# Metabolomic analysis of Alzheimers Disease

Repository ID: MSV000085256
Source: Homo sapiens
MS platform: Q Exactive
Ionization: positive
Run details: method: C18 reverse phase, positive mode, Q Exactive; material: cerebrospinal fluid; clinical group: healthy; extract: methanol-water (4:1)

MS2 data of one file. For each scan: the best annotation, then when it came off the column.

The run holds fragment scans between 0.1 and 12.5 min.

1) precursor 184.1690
mid-size peaks | 55.0550 [C4H7+],57.0707 [C4H9+],81.0706 [C6H9+],86.0607 [C4H8NO+ loss of C7H14],93.0705 [C7H9+ loss of C4H13NO],95.0861 [C7H11+ loss of C4H11NO],97.0652 [C6H9O+ loss of C5H13N],100.0762 [C5H10NO+ loss of C6H12],107.0861 [C8H11+ loss of C3H11NO],109.1017 [C8H13+ loss of C3H9NO],114.0917 [C6H12NO+ loss of C5H10],141.9835,142.1594 [C9H20N+ loss of C2H2O],142.9851
big peaks | 69.0705 [C5H9+],83.0861 [C6H11+],111.0806 [C7H11O+ loss of C4H11N],118.9677,119.9679,149.1325 [C11H17+ loss of H2O + NH3],167.1429 [C11H19O+ loss of NH3],184.1697 [C11H22NO+ (precursor)]
The ion is C11H22NO+. Confidence 0.99. Elutes at 9.1 min.
Ranked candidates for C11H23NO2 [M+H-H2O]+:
  3-hydroxyundecanamide, CCCCCCCCC(O)CC(N)=O: 23%
  none of these: 77%

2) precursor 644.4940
small peaks | 107.0711,221.1397
mid-size peaks | 87.0447 [C4H7O2+],177.1125 [C8H17O4+],459.2793
big peaks | 89.0603 [C4H9O2+],133.0861 [C6H13O3+]
C32H70NO11+; most likely C32H66O11 as [M+NH4]+. No structure assigned. Likely class: Organooxygen compounds. Confidence 0.90. Elutes at 6.9 min.
Ranked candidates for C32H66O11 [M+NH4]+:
  CCCCCCCCCCCCOCCOCCOCCOCCOCCOCCOCCOCCOCCOCCO: 37%
  CC(C)CC(C)CC(CC(C)C)OCCOCCOCCOCCOCCOCCOCCOCCOCCOCCO: 6%
  CCCCCCCCCCC(C)OCCOCCOCCOCCOCCOCCOCCOCCOCCOCCO (in silico): 4%
  none of these: 53%

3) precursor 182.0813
small peaks | 80.9484,82.0375,82.9456,91.0549 [C7H7+ loss of C2H5NO3],95.0496,159.0142,164.1072,165.1263
mid-size peaks | 117.9908,119.0495 [C8H7O+ loss of CH5NO2],122.0604 [C7H8NO+ loss of C2H4O2],123.0444 [C7H7O2+ loss of C2H5NO],136.0011,147.0441 [C9H7O2+ loss of H2O + NH3],165.0547 [C9H9O3+ loss of NH3]
big peaks | 136.0758 [C8H10NO+ loss of CH2O2],150.0551 [C8H8NO2+ loss of CH4O],164.0707 [C9H10NO2+ loss of H2O],182.0812 [C9H12NO3+ (precursor)]
The ion is C9H12NO3+. Confidence 1.00. Elutes at 0.4 min.

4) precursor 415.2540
small peaks | 87.0447 [C4H7O2+],107.0709
mid-size peaks | 177.1123 [C8H17O4+]
big peaks | 89.0603 [C4H9O2+],133.0861 [C6H13O3+]
The ion is C18H39O10+. Likely class: Organooxygen compounds. Confidence 1.00. Elutes at 2.6 min.

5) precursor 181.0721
small peaks | 57.9355,96.0559,98.9617,98.9755,110.0716,111.9684,129.9789,134.9963,135.0072,137.0818,138.0662 [C6H8N3O+ loss of HNCO],139.9884,148.9616,163.0867
mid-size peaks | 116.9723,124.0508 [C5H6N3O+ loss of C2H3NO],142.0612 [C5H8N3O2+ loss of C2HN]
big peaks | 181.0720 [C7H9N4O2+ (precursor)]
C7H9N4O2+; most likely C7H8N4O2 as [M+H]+. No structure assigned. Confidence 0.95. Elutes at 0.8 min.
Ranked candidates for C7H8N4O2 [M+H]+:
  Theophylline, Cn1c(=O)c2[nH]cnc2n(C)c1=O: 30%
  3,7-dimethyl-9H-purine-6,8-dione, Cn1cnc(=O)c2c1[nH]c(=O)n2C: 10%
  Paraxanthine, Cn1c(O)nc2ncn(C)c2c1=O: 9%
  Theobromine, Cn1cnc2c1c(=O)[nH]c(=O)n2C: 7%
  1,9-dimethyl-7H-purine-6,8-dione, Cn1cnc2c([nH]c(=O)n2C)c1=O: 6%
  none of these: 38%

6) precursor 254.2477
small peaks | 62.0393,71.0862 [C5H11+],72.0812 [C4H10N+],78.9093,107.0605,111.1173 [C8H15+],125.1327 [C9H17+],163.1512
mid-size peaks | 55.0550 [C4H7+],57.0706 [C4H9+],60.0451 [C2H6NO+],69.0706 [C5H9+],83.0862 [C6H11+],97.1018 [C7H13+]
big peaks | 212.2375 [C14H30N+ loss of C2H2O],254.2479 [C16H32NO+ (precursor)]
The ion is C16H32NO+. Confidence 1.00. Elutes at 11.9 min.

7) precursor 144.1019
small peaks | 56.0502 [C3H6N+ loss of C4H8O2],58.0659 [C3H8N+ loss of C4H6O2],60.0452 [C2H6NO+ loss of C5H8O],84.0450 [C4H6NO+ loss of C3H8O],84.0814 [C5H10N+ loss of C2H4O2],84.9603,98.0605 [C5H8NO+ loss of C2H6O],98.0969 [C6H12N+ loss of CH2O2],102.0554 [C4H8NO2+ loss of C3H6],126.0552
mid-size peaks | 85.0290 [C4H5O2+ loss of C3H9N]
big peaks | 144.1020 [C7H14NO2+ (precursor)]
The ion is C7H14NO2+. Confidence 1.00. Elutes at 0.4 min.
